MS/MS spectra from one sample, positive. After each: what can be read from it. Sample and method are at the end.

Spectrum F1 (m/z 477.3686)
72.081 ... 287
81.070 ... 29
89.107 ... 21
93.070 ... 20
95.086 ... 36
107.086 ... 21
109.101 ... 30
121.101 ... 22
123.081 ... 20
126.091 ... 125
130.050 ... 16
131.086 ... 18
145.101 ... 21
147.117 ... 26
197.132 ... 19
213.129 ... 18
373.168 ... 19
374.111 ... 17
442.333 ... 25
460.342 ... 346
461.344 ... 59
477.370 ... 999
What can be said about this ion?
Ion formula C28H49N2O4+; adduct and structure open. Estimated probability 0.99. Retention 3.7 min.
Annotated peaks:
  72.081 C4H10N+
  81.070 C6H9+
  89.107 C4H13N2+
  93.070 C7H9+
  95.086 C7H11+
  107.086 C8H11+
  109.101 C8H13+
  121.101 C9H13+
  123.081 C8H11O+
  126.091 C7H12NO+
  130.050 C5H8NO3+
  131.086 C10H11+
  145.101 C11H13+
  147.117 C11H15+
  442.333 C28H44NO3+ (H2O + NH3 lost)
  460.342 C28H46NO4+ (NH3 lost)
  477.370 C28H49N2O4+ (precursor)

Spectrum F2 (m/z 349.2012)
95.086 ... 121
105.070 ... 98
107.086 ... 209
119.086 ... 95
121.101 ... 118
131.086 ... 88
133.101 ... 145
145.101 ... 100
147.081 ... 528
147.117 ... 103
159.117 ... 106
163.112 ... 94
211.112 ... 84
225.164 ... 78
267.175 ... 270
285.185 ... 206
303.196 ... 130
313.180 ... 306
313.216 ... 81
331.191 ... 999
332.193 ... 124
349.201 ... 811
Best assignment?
Likely formula C20H28O5 ([M+H]+, ion C20H29O5+). Estimated probability 0.93. Retention 3.6 min.
Annotated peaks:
  95.086 C7H11+
  105.070 C8H9+
  107.086 C8H11+
  119.086 C9H11+
  121.101 C9H13+
  131.086 C10H11+
  133.101 C10H13+
  145.101 C11H13+
  147.081 C10H11O+
  147.117 C11H15+
  159.117 C12H15+
  163.112 C11H15O+
  225.164 C17H21+
  267.175 C19H23O+ (CH6O4 lost)
  285.185 C19H25O2+ (CH2O2 + H2O lost)
  303.196 C19H27O3+ (CH2O2 lost)
  313.180 C20H25O3+ (2 H2O lost)
  331.191 C20H27O4+ (H2O lost)
  349.201 C20H29O5+ (precursor)

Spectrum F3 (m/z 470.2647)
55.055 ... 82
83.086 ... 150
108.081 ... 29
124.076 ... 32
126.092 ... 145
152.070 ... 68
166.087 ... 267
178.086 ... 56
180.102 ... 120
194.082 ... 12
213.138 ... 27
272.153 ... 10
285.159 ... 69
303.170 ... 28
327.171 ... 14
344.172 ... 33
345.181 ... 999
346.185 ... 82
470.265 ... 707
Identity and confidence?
Ion formula C26H36N3O5+; adduct and structure open. May be an in-source fragment. Estimated probability 0.91. Retention 3.6 min.
Annotated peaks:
  55.055 C4H7+
  83.086 C6H11+
  126.092 C7H12NO+
  152.070 C8H10NO2+
  166.087 C9H12NO2+
  178.086 C10H12NO2+
  180.102 C10H14NO2+
  285.159 C17H21N2O2+
  345.181 C19H25N2O4+
  470.265 C26H36N3O5+ (precursor)

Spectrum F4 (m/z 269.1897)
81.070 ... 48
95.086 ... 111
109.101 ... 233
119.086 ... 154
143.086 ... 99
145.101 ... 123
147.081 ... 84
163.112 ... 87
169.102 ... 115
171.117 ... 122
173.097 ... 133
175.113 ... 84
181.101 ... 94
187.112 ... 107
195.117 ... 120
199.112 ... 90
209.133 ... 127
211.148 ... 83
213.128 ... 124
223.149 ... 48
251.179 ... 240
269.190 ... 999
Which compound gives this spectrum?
Ion formula C19H25O+; adduct and structure open. Estimated probability 1.00. Retention 3.7 min.
Annotated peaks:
  81.070 C6H9+
  95.086 C7H11+
  109.101 C8H13+
  119.086 C9H11+
  143.086 C11H11+
  145.101 C11H13+
  147.081 C10H11O+
  163.112 C11H15O+
  169.102 C13H13+
  171.117 C13H15+ (C6H10O lost)
  173.097 C12H13O+ (C7H12 lost)
  175.113 C12H15O+ (C7H10 lost)
  181.101 C14H13+ (C5H12O lost)
  187.112 C13H15O+ (C6H10 lost)
  195.117 C15H15+ (C4H10O lost)
  199.112 C14H15O+ (C5H10 lost)
  209.133 C16H17+ (C3H8O lost)
  211.148 C16H19+ (C3H6O lost)
  213.128 C15H17O+ (C4H8 lost)
  223.149 C17H19+ (C2H6O lost)
  251.179 C19H23+ (H2O lost)
  269.190 C19H25O+ (precursor)

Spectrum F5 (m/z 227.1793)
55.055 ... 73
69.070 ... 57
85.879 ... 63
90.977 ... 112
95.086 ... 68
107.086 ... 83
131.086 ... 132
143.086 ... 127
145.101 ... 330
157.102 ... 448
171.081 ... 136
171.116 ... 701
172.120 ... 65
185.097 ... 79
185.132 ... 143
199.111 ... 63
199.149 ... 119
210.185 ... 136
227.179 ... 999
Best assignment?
Ion formula C17H23+; adduct and structure open. Estimated probability 1.00. Retention 3.7 min.
Annotated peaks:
  55.055 C4H7+
  69.070 C5H9+
  95.086 C7H11+
  107.086 C8H11+
  131.086 C10H11+ (C7H12 lost)
  143.086 C11H11+ (C6H12 lost)
  145.101 C11H13+ (C6H10 lost)
  157.102 C12H13+ (C5H10 lost)
  171.116 C13H15+ (C4H8 lost)
  185.132 C14H17+ (C3H6 lost)
  199.149 C15H19+ (C2H4 lost)
  227.179 C17H23+ (precursor)

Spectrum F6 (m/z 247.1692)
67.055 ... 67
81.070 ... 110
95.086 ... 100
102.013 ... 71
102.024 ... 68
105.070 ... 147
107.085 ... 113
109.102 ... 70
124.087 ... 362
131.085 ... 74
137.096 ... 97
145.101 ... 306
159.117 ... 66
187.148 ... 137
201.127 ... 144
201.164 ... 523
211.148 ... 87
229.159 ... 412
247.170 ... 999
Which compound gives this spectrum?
Ion formula C16H23O2+; adduct and structure open. Estimated probability 1.00. Retention 3.7 min.
Annotated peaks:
  67.055 C5H7+
  81.070 C6H9+
  95.086 C7H11+
  105.070 C8H9+
  107.085 C8H11+
  109.102 C8H13+
  131.085 C10H11+
  137.096 C9H13O+
  145.101 C11H13+
  159.117 C12H15+ (C4H8O2 lost)
  187.148 C14H19+ (C2H4O2 lost)
  201.127 C14H17O+ (C2H6O lost)
  201.164 C15H21+ (CH2O2 lost)
  211.148 C16H19+ (2 H2O lost)
  229.159 C16H21O+ (H2O lost)
  247.170 C16H23O2+ (precursor)

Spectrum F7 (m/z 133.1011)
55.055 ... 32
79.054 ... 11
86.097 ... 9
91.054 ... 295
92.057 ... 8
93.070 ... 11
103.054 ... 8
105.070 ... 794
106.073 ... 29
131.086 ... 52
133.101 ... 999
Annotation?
Ion formula C10H13+; adduct and structure open. Estimated probability 1.00. Retention 3.6 min.
Annotated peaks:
  55.055 C4H7+ (C6H6 lost)
  91.054 C7H7+ (C3H6 lost)
  105.070 C8H9+ (C2H4 lost)
  133.101 C10H13+ (precursor)

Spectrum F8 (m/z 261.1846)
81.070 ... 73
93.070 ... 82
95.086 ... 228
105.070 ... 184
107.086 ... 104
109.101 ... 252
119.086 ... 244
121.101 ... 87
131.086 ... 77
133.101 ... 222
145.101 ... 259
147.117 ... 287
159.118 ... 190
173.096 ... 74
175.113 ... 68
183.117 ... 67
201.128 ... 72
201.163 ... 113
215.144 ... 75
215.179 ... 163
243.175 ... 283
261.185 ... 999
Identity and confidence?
Ion formula C17H25O2+; adduct and structure open. Estimated probability 1.00. Retention 3.6 min.
Annotated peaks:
  81.070 C6H9+
  93.070 C7H9+
  95.086 C7H11+
  105.070 C8H9+
  107.086 C8H11+
  109.101 C8H13+
  119.086 C9H11+
  121.101 C9H13+
  131.086 C10H11+
  133.101 C10H13+
  145.101 C11H13+
  147.117 C11H15+
  159.118 C12H15+
  173.096 C12H13O+ (C5H12O lost)
  175.113 C12H15O+ (C5H10O lost)
  183.117 C14H15+ (C3H10O2 lost)
  201.128 C14H17O+ (C3H8O lost)
  201.163 C15H21+ (C2H4O2 lost)
  243.175 C17H23O+ (H2O lost)
  261.185 C17H25O2+ (precursor)

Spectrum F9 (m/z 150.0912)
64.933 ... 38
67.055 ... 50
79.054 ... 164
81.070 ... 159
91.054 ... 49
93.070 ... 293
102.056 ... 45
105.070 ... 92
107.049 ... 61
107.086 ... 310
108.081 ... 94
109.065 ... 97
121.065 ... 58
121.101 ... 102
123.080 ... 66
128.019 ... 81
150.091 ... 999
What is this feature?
Ion formula C9H12NO+; adduct and structure open. Estimated probability 1.00. Retention 3.7 min.
Annotated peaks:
  67.055 C5H7+ (C4H5NO lost)
  79.054 C6H7+ (C3H5NO lost)
  81.070 C6H9+ (C3H3NO lost)
  91.054 C7H7+ (C2H5NO lost)
  93.070 C7H9+ (C2H3NO lost)
  105.070 C8H9+ (CH3NO lost)
  107.049 C7H7O+ (C2H5N lost)
  107.086 C8H11+ (HNCO lost)
  108.081 C7H10N+ (C2H2O lost)
  109.065 C7H9O+ (C2H3N lost)
  121.065 C8H9O+ (CH3N lost)
  123.080 C8H11O+ (HCN lost)
  150.091 C9H12NO+ (precursor)

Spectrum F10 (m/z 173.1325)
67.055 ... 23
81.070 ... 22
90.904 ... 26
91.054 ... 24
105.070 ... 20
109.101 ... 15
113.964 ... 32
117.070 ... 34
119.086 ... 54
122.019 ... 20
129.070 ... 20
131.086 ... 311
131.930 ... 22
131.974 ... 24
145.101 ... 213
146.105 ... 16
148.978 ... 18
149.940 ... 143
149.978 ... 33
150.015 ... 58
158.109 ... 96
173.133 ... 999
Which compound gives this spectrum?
Ion formula C13H17+; adduct and structure open. Estimated probability 0.99. Retention 3.7 min.
Annotated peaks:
  67.055 C5H7+
  81.070 C6H9+ (C7H8 lost)
  91.054 C7H7+ (C6H10 lost)
  105.070 C8H9+ (C5H8 lost)
  109.101 C8H13+ (C5H4 lost)
  117.070 C9H9+ (C4H8 lost)
  119.086 C9H11+ (C4H6 lost)
  129.070 C10H9+ (C3H8 lost)
  131.086 C10H11+ (C3H6 lost)
  145.101 C11H13+ (C2H4 lost)
  158.109 C12H14+•
  173.133 C13H17+ (precursor)

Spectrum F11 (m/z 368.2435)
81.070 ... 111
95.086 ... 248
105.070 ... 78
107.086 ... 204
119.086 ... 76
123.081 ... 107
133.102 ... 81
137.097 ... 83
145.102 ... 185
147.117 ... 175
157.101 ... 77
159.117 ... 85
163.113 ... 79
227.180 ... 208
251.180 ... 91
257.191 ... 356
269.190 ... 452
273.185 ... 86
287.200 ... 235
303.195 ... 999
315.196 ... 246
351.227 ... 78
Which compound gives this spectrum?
Likely formula C20H30O5 ([M+NH4]+, ion C20H34NO5+). Estimated probability 0.99. Retention 3.8 min.
Annotated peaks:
  81.070 C6H9+
  95.086 C7H11+
  105.070 C8H9+
  107.086 C8H11+
  119.086 C9H11+
  123.081 C8H11O+
  133.102 C10H13+
  137.097 C9H13O+
  145.102 C11H13+
  147.117 C11H15+
  157.101 C12H13+
  159.117 C12H15+
  163.113 C11H15O+
  227.180 C17H23+
  251.180 C19H23+
  257.191 C18H25O+
  269.190 C19H25O+ (CH9NO4 lost)
  273.185 C18H25O2+ (C2H9NO3 lost)
  287.200 C19H27O2+ (CH7NO3 lost)
  303.195 C19H27O3+ (CH7NO2 lost)
  315.196 C20H27O3+ (2 H2O + NH3 lost)

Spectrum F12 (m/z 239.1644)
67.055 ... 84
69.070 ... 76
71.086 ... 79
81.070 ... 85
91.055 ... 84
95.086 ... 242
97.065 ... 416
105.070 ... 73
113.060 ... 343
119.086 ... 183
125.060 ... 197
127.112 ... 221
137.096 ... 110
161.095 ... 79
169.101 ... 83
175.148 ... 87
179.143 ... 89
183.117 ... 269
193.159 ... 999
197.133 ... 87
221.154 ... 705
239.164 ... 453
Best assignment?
Ion formula C14H23O3+; adduct and structure open. Estimated probability 1.00. Retention 3.7 min.
Annotated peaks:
  67.055 C5H7+
  69.070 C5H9+
  71.086 C5H11+
  81.070 C6H9+
  91.055 C7H7+
  95.086 C7H11+
  97.065 C6H9O+
  105.070 C8H9+
  113.060 C6H9O2+
  119.086 C9H11+
  125.060 C7H9O2+
  127.112 C8H15O+
  137.096 C9H13O+
  161.095 C11H13O+ (C3H10O2 lost)
  169.101 C13H13+ (CH10O3 lost)
  175.148 C13H19+ (CH2O2 + H2O lost)
  179.143 C12H19O+ (C2H4O2 lost)
  193.159 C13H21O+ (CH2O2 lost)
  221.154 C14H21O2+ (H2O lost)
  239.164 C14H23O3+ (precursor)
Ranked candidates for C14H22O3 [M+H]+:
  3,4-Dimethyl-5-pentyl-2-furanpropanoic acid, CCCCCc1oc(CCC(=O)O)c(C)c1C: 0.07
  other: 0.93

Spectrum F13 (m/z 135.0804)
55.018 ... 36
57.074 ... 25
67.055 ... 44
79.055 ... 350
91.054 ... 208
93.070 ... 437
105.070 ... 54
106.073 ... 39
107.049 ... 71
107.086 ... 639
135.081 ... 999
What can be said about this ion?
Ion formula C9H11O+; adduct and structure open. Estimated probability 1.00. Retention 3.8 min.
Annotated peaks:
  55.018 C3H3O+ (C6H8 lost)
  67.055 C5H7+ (C4H4O lost)
  79.055 C6H7+ (C3H4O lost)
  91.054 C7H7+ (C2H4O lost)
  93.070 C7H9+ (C2H2O lost)
  105.070 C8H9+ (CH2O lost)
  107.049 C7H7O+ (C2H4 lost)
  107.086 C8H11+ (CO lost)
  135.081 C9H11O+ (precursor)

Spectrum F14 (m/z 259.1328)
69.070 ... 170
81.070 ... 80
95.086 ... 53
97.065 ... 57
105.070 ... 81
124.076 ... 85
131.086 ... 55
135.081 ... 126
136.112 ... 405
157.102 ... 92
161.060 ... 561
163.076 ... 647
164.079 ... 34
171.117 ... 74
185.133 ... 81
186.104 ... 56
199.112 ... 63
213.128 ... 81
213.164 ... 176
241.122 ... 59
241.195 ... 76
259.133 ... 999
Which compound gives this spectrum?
Ion formula C16H19O3+; adduct and structure open. Estimated probability 1.00. Retention 3.7 min.
Annotated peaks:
  69.070 C5H9+
  81.070 C6H9+
  95.086 C7H11+
  97.065 C6H9O+
  105.070 C8H9+
  131.086 C10H11+
  135.081 C9H11O+
  157.102 C12H13+
  161.060 C10H9O2+ (C6H10O lost)
  163.076 C10H11O2+ (C6H8O lost)
  171.117 C13H15+ (C3H4O3 lost)
  185.133 C14H17+ (C2H2O3 lost)
  199.112 C14H15O+ (C2H4O2 lost)
  213.128 C15H17O+ (CH2O2 lost)
  241.122 C16H17O2+ (H2O lost)
  259.133 C16H19O3+ (precursor)

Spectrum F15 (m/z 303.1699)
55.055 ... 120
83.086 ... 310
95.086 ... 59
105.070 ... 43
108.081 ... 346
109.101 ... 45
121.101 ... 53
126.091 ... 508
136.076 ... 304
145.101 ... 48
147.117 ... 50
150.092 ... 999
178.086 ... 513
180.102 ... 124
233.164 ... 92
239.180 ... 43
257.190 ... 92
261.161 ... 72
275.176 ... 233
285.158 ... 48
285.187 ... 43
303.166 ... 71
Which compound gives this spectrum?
Ion formula C17H23N2O3+; adduct and structure open. Estimated probability 0.99. Retention 3.7 min.
Annotated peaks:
  55.055 C4H7+
  83.086 C6H11+
  95.086 C7H11+
  105.070 C8H9+
  108.081 C7H10N+
  109.101 C8H13+
  121.101 C9H13+
  126.091 C7H12NO+
  136.076 C8H10NO+
  145.101 C11H13+
  147.117 C11H15+
  150.092 C9H12NO+
  178.086 C10H12NO2+
  180.102 C10H14NO2+
  233.164 C14H21N2O+ (C3H2O2 lost)
  261.161 C15H21N2O2+ (C2H2O lost)
  275.176 C16H23N2O2+ (CO lost)

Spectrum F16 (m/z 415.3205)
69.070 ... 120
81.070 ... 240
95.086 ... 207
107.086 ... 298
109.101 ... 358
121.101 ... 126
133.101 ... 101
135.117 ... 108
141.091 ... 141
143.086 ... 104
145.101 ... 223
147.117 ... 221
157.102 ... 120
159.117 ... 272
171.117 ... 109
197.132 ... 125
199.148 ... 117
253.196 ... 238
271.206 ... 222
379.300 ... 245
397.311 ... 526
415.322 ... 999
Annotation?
Ion formula C27H43O3+; adduct and structure open. Estimated probability 1.00. Retention 3.6 min.
Annotated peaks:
  69.070 C5H9+
  81.070 C6H9+
  95.086 C7H11+
  107.086 C8H11+
  109.101 C8H13+
  121.101 C9H13+
  133.101 C10H13+
  135.117 C10H15+
  141.091 C8H13O2+
  143.086 C11H11+
  145.101 C11H13+
  147.117 C11H15+
  157.102 C12H13+
  159.117 C12H15+
  171.117 C13H15+
  197.132 C15H17+
  199.148 C15H19+
  253.196 C19H25+
  271.206 C19H27O+
  379.300 C27H39O+ (2 H2O lost)
  397.311 C27H41O2+ (H2O lost)
  415.322 C27H43O3+ (precursor)

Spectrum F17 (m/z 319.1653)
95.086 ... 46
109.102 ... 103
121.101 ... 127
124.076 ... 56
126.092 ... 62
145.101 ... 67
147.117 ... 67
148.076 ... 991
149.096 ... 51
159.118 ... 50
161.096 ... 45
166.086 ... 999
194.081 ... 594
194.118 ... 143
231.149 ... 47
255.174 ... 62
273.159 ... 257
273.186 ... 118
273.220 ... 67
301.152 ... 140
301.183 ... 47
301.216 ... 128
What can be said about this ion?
Likely formula C17H22N2O4 ([M+H]+, ion C17H23N2O4+). Estimated probability 0.91. Retention 3.6 min.
Annotated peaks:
  95.086 C7H11+
  109.102 C8H13+
  121.101 C9H13+
  124.076 C7H10NO+
  126.092 C7H12NO+
  145.101 C11H13+
  147.117 C11H15+
  148.076 C9H10NO+
  149.096 C10H13O+
  161.096 C11H13O+
  166.086 C9H12NO2+
  194.081 C10H12NO3+
  194.118 C11H16NO2+
  231.149 C14H19N2O+ (C3H4O3 lost)
  273.159 C16H21N2O2+ (CH2O2 lost)

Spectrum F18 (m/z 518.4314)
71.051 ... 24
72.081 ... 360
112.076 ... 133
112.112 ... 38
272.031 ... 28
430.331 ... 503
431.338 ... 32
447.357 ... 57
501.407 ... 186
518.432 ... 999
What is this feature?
Likely formula C31H55N3O3 ([M+H]+, ion C31H56N3O3+). Estimated probability 0.99. Retention 3.7 min.
Annotated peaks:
  72.081 C4H10N+
  112.076 C6H10NO+
  112.112 C7H14N+
  430.331 C27H44NO3+ (C4H12N2 lost)
  447.357 C27H47N2O3+ (C4H9N lost)
  501.407 C31H53N2O3+ (NH3 lost)
  518.432 C31H56N3O3+ (precursor)

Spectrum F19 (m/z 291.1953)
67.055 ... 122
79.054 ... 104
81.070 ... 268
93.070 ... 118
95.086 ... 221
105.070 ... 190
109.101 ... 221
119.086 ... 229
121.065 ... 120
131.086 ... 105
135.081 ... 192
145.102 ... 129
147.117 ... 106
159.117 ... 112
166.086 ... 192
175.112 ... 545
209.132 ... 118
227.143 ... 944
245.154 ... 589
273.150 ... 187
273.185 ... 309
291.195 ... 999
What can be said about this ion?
Ion formula C18H27O3+; adduct and structure open. Estimated probability 1.00. Retention 3.7 min.
Annotated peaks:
  67.055 C5H7+
  79.054 C6H7+
  81.070 C6H9+
  93.070 C7H9+
  95.086 C7H11+
  105.070 C8H9+
  109.101 C8H13+
  119.086 C9H11+
  121.065 C8H9O+
  131.086 C10H11+
  135.081 C9H11O+
  145.102 C11H13+
  147.117 C11H15+
  159.117 C12H15+
  175.112 C12H15O+
  209.132 C16H17+ (C2H10O3 lost)
  227.143 C16H19O+ (C2H8O2 lost)
  245.154 C16H21O2+ (C2H6O lost)
  273.185 C18H25O2+ (H2O lost)
  291.195 C18H27O3+ (precursor)

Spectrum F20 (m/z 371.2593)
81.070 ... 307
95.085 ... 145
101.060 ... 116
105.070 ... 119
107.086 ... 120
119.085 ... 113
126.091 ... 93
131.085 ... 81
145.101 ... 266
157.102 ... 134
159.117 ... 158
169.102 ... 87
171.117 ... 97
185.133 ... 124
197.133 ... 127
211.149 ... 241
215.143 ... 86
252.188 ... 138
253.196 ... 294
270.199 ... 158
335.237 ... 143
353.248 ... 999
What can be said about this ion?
Likely formula C24H38O5 ([M+H-2H2O]+, ion C24H35O3+). Estimated probability 0.82. Retention 3.6 min.
Annotated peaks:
  81.070 C6H9+
  95.085 C7H11+
  101.060 C5H9O2+
  105.070 C8H9+
  107.086 C8H11+
  119.085 C9H11+
  131.085 C10H11+
  145.101 C11H13+
  157.102 C12H13+
  159.117 C12H15+
  169.102 C13H13+
  171.117 C13H15+
  185.133 C14H17+
  197.133 C15H17+
  211.149 C16H19+
  215.143 C15H19O+
  252.188 C19H24+•
  253.196 C19H25+
  270.199 C19H26O+•
  335.237 C24H31O+ (2 H2O lost)
  353.248 C24H33O2+ (H2O lost)
Ranked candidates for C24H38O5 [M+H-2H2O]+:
  3alpha,6beta,7beta-Trihydroxy-5beta-chol-22-en-24-oic Acid, CC(C=CC(=O)O)C1CCC2C3C(O)C(O)C4CC(O)CCC4(C)C3CCC12C: 0.07
  CC(CCC(=O)O)C1CCC2C3C(=CC(O)C12C)C1(C)CCC(O)CC1CC3O: 0.04
  other: 0.89

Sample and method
Sample origin: Rattus norvegicus
Instrument: Q Exactive
Preparation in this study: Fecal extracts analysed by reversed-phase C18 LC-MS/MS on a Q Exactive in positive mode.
Material: feces
Setting: normal light-dark cycle
Treatment: prebiotic diet
Title: ONR Primary - Rat - fecal
